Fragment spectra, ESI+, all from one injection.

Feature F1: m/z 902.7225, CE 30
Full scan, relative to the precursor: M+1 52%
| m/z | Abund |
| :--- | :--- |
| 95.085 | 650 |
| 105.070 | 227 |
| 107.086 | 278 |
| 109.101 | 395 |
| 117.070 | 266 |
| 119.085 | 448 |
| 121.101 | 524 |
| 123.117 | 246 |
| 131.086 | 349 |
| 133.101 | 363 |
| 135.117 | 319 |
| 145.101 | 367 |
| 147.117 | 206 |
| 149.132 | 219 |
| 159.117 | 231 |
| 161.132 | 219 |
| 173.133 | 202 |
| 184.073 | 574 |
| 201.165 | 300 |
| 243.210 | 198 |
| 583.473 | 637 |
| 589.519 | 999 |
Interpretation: Formula only (level 4): ion C58H96NO6+; adduct uncertain. It comes off at 19.7 min.
Peak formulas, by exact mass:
- 95.085: C7H11+
- 105.070: C8H9+
- 107.086: C8H11+
- 109.101: C8H13+
- 117.070: C9H9+
- 119.085: C9H11+
- 121.101: C9H13+
- 123.117: C9H15+
- 131.086: C10H11+
- 133.101: C10H13+
- 135.117: C10H15+
- 145.101: C11H13+
- 147.117: C11H15+
- 149.132: C11H17+
- 159.117: C12H15+
- 161.132: C12H17+
- 173.133: C13H17+
- 184.073: C9H12O4+•
- 243.210: C18H27+
- 583.473: C41H61NO+•
- 589.519: C38H69O4+

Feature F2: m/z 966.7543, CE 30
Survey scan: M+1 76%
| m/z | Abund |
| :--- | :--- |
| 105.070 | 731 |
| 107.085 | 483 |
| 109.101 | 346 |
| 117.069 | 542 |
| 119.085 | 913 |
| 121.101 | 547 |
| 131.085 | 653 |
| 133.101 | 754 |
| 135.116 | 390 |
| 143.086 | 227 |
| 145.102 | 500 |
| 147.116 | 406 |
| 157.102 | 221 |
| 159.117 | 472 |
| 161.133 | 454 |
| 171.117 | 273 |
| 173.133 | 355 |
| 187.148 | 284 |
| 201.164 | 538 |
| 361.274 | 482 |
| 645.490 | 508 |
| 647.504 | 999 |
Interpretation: Composition C63H100NO6+; not identified further. Class: Glycerolipids. (p = 1.00). It comes off at 19.7 min.
Peak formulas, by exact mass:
- 105.070: C8H9+
- 107.085: C8H11+
- 109.101: C8H13+
- 117.069: C9H9+
- 119.085: C9H11+
- 121.101: C9H13+
- 131.085: C10H11+
- 133.101: C10H13+
- 135.116: C10H15+
- 143.086: C11H11+
- 145.102: C11H13+
- 147.116: C11H15+
- 159.117: C12H15+
- 161.133: C12H17+
- 171.117: C13H15+
- 187.148: C14H19+
- 201.164: C15H21+
- 361.274: C23H37O3+
- 645.490: C46H63NO+•
- 647.504: C43H67O4+

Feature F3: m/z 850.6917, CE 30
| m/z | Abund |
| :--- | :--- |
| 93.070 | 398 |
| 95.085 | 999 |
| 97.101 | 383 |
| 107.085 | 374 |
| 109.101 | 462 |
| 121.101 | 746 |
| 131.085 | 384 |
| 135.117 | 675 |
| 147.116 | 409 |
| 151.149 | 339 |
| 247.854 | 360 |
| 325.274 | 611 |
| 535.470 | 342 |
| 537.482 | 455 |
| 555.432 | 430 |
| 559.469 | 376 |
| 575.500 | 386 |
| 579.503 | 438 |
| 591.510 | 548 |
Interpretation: Likely formula C54H88O6 ([M+NH4]+, ion C54H92NO6+). Class: Glycerolipids. (p = 1.00). It comes off at 19.7 min.
Peak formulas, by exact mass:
- 93.070: C7H9+
- 95.085: C7H11+
- 97.101: C7H13+
- 107.085: C8H11+
- 109.101: C8H13+
- 121.101: C9H13+
- 131.085: C10H11+
- 135.117: C10H15+
- 147.116: C11H15+
- 535.470: C34H63O4+

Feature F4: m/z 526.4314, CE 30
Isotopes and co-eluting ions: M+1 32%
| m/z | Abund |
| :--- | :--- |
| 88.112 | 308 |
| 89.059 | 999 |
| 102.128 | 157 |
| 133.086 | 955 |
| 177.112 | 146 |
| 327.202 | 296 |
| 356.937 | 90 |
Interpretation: Composition C27H60NO8+; not identified further. Class: Organooxygen compounds. (p = 0.99). It comes off at 19.7 min.
Peak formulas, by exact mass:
- 327.202: C14H31O8+

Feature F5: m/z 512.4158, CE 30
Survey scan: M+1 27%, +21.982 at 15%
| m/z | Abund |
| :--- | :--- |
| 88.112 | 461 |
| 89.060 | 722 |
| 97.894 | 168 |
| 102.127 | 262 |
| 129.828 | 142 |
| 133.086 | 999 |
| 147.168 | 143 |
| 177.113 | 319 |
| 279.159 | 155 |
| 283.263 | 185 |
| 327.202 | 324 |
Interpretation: Composition C26H58NO8+; not identified further. Class: Organooxygen compounds. (p = 0.99). It comes off at 19.7 min.
Peak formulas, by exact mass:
- 89.060: C4H9O2+
- 133.086: C6H13O3+
- 327.202: C14H31O8+

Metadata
Species: Caenorhabditis elegans
Mass spectrometer: Thermo Orbitrap ID-X Tribrid
Study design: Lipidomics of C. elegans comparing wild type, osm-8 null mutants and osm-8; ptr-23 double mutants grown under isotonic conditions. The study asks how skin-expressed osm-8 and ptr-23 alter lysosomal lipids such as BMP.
Genotype: wild type
Method: positive mode lipidomics, C18
Material: whole worms (day 1 adults)
Time: day 1 adult
Medium: NGM plates with OP50, 51 mM NaCl
Dataset: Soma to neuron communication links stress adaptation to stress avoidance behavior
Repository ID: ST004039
